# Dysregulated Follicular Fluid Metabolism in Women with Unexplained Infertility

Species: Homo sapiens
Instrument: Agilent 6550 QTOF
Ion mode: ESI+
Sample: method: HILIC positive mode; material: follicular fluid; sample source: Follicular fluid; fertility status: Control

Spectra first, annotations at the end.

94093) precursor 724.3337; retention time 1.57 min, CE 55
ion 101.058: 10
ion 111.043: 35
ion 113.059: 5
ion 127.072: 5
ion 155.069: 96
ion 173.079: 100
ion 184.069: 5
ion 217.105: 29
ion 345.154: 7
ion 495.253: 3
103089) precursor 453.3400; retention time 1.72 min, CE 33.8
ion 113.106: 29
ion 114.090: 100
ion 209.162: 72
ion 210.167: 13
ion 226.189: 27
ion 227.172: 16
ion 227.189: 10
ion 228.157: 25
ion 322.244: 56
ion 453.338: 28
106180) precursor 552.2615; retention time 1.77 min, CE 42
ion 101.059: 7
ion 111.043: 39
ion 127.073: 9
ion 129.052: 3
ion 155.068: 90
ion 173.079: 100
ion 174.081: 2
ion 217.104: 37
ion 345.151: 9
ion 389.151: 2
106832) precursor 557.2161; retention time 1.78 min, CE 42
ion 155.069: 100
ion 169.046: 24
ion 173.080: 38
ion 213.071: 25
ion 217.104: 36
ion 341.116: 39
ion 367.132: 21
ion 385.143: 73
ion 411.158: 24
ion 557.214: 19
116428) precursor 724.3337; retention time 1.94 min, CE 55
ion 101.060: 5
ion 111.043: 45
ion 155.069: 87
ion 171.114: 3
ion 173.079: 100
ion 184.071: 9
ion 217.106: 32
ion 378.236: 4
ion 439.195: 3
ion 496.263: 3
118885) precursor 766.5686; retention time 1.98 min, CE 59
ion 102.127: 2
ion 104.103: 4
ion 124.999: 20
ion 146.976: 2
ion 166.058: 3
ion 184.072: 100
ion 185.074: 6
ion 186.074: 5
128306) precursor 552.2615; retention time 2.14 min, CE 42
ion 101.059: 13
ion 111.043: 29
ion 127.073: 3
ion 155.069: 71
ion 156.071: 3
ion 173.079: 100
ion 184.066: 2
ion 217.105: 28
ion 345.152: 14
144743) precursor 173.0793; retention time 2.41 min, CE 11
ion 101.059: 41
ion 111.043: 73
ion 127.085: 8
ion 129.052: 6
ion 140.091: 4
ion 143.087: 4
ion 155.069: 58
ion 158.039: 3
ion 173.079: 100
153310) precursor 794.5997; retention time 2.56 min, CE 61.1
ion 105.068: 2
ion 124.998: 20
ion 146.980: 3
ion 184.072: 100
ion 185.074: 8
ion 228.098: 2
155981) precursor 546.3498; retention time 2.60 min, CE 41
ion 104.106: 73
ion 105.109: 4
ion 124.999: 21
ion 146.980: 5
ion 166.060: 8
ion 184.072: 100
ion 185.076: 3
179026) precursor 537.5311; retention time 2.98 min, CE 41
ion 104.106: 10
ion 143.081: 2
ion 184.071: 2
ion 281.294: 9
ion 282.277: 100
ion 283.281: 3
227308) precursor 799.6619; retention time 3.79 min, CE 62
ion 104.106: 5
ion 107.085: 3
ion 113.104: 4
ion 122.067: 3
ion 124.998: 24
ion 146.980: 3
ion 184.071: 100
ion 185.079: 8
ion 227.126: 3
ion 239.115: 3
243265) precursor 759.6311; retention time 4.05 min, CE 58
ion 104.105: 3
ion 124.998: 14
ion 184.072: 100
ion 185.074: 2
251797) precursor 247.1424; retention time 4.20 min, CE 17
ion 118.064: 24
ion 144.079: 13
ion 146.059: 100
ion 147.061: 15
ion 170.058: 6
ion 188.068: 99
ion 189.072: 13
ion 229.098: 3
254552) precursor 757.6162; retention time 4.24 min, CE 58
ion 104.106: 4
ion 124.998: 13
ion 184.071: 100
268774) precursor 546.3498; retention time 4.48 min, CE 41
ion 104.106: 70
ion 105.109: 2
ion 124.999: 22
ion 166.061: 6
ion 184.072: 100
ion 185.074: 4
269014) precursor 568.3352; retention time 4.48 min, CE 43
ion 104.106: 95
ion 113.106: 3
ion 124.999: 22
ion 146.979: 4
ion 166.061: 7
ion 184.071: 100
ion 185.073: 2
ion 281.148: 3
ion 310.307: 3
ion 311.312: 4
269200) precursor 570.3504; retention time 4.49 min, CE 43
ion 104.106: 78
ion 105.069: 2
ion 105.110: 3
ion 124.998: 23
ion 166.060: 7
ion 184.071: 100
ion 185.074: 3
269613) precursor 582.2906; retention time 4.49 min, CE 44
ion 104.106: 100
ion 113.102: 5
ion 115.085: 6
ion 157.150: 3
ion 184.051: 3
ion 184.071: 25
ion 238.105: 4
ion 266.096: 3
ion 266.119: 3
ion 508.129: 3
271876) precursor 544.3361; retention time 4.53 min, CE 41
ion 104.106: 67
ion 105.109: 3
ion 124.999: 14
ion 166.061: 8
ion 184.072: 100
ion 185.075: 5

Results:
94093 (724.3337): Best formula C32H44F3N9O7 as [M+H]+; not identified further.
Assigned peaks: 111.043 = C6H7O2+; 113.059 = C6H9O2+; 155.069 = C8H11O3+; 173.079 = C8H13O4+; 184.069 = C7H10N3O3+; 217.105 = C10H17O5+
103089 (453.3400): The ion is C24H45N4O4+.
Assigned peaks: 113.106 = C6H13N2+; 114.090 = C6H12NO+; 209.162 = C12H21N2O+; 226.189 = C12H24N3O+; 228.157 = C12H22NO3+; 453.338 = precursor
106180 (552.2615): Ion C24H42NO13+, likely [M+NH4]+ of C24H38O13; structure open.
Assigned peaks: 101.059 = C5H9O2+; 111.043 = C6H7O2+; 127.073 = C7H11O2+; 155.068 = C8H11O3+; 173.079 = C8H13O4+; 345.151 = C16H25O8+
Ranked candidates for C24H38O13 [M+NH4]+: 0.08 O=C(O)CCCCC(=O)OCCOC(=O)CCCCC(=O)OCCOC(=O)CCCCC(=O)OCCO (in silico); 0.03 O=C(O)CCCCC(=O)OCCOCCOC(=O)CCCCC(=O)OCCOC(=O)CCCCC(=O)O (in silico); 0.89 none of these
106832 (557.2161): Ion C24H38NaO13+, likely [M+Na]+ of C24H38O13; structure open. Estimated probability 0.95.
Assigned peaks: 155.069 = C8H11O3+; 169.046 = C6H10NaO4+; 173.080 = C8H13O4+; 217.104 = C10H17O5+; 385.143 = C16H26NaO9+ (C8H12O4 lost); 557.214 = precursor
Ranked candidates for C24H38O13 [M+Na]+: 0.17 O=C(O)CCCCC(=O)OCCOC(=O)CCCCC(=O)OCCOC(=O)CCCCC(=O)OCCO (in silico); 0.83 none of these
116428 (724.3337): Best formula C32H44F3N9O7 as [M+H]+; not identified further.
Assigned peaks: 111.043 = C6H7O2+; 155.069 = C8H11O3+; 173.079 = C8H13O4+; 217.106 = C10H17O5+
118885 (766.5686): The ion is C44H81NO7P+. Likely class: Glycerophospholipids.
Assigned peaks: 124.999 = C2H6O4P+; 184.072 = C5H15NO4P+
128306 (552.2615): Ion C24H42NO13+, likely [M+NH4]+ of C24H38O13; structure open.
Assigned peaks: 101.059 = C5H9O2+; 111.043 = C6H7O2+; 155.069 = C8H11O3+; 173.079 = C8H13O4+; 217.105 = C10H17O5+; 345.152 = C16H25O8+
Ranked candidates for C24H38O13 [M+NH4]+: 0.08 O=C(O)CCCCC(=O)OCCOC(=O)CCCCC(=O)OCCOC(=O)CCCCC(=O)OCCO (in silico); 0.03 O=C(O)CCCCC(=O)OCCOCCOC(=O)CCCCC(=O)OCCOC(=O)CCCCC(=O)O (in silico); 0.89 none of these
144743 (173.0793): The ion is C8H13O4+.
Assigned peaks: 101.059 = C5H9O2+ (C3H4O2 lost); 111.043 = C6H7O2+ (C2H6O2 lost); 155.069 = C8H11O3+ (H2O lost); 173.079 = precursor
153310 (794.5997): Ion C46H85NO7P+, likely [M+H]+ of C46H84NO7P; structure open. Likely class: Glycerophospholipids. Estimated probability 0.94.
Assigned peaks: 124.998 = C2H6O4P+; 184.072 = C5H15NO4P+
155981 (546.3498): The ion is C26H54NNaO7P+. Another ion of the same compound would help confirm this.
Assigned peaks: 104.106 = C5H14NO+; 146.980 = C2H5NaO4P+
179026 (537.5311): The ion is C34H69N2O2+.
Assigned peaks: 104.106 = C5H14NO+; 282.277 = C18H36NO+
227308 (799.6619): [M+H]+ of SM 41:2;O2, C46H91N2O6P. Estimated probability 0.91.
Assigned peaks: 104.106 = C5H14NO+; 184.071 = C5H15NO4P+
243265 (759.6311): Ion C43H88N2O6P+, likely [M+H]+ of C43H87N2O6P; structure open.
Assigned peaks: 124.998 = C2H6O4P+; 184.072 = C5H15NO4P+
251797 (247.1424): The ion is C14H19N2O2+. Estimated probability 1.00.
Assigned peaks: 118.064 = C8H8N+ (C6H11NO2 lost); 144.079 = C10H10N+ (C4H9NO2 lost); 146.059 = C9H8NO+ (C5H11NO lost); 170.058 = C11H8NO+ (C3H11NO lost); 188.068 = C11H10NO2+ (C3H9N lost)
254552 (757.6162): Lipid: SM 38:2;O2 (C43H85N2O6P, [M+H]+).
Assigned peaks: 104.106 = C5H14NO+; 184.071 = C5H15NO4P+
268774 (546.3498): The ion is C26H54NNaO7P+. Likely class: Glycerophospholipids. Another ion of the same compound would help confirm this. Estimated probability 0.98.
Assigned peaks: 104.106 = C5H14NO+
269014 (568.3352): The ion is C28H52NNaO7P+. Another ion of the same compound would help confirm this. Estimated probability 0.95.
Assigned peaks: 104.106 = C5H14NO+
269200 (570.3504): Level 3: LPC 22:5 | C30H52NO7P | [M+H]+. The chain is known only by its carbons and double bonds.
Assigned peaks: 104.106 = C5H14NO+; 124.998 = C2H6O4P+; 166.060 = C5H13NO3P+; 184.071 = C5H15NO4P+
269613 (582.2906): The ion is C28H50KNO7P+. Another ion of the same compound would help confirm this. Estimated probability 0.97.
Assigned peaks: 104.106 = C5H14NO+; 184.071 = C5H15NO4P+; 238.105 = C12H16NO4+
271876 (544.3361): Level 3: LPC 20:4 | C28H50NO7P | [M+H]+. Double-bond position and branching are not determined.
Assigned peaks: 104.106 = C5H14NO+; 124.999 = C2H6O4P+; 166.061 = C5H13NO3P+; 184.072 = C5H15NO4P+
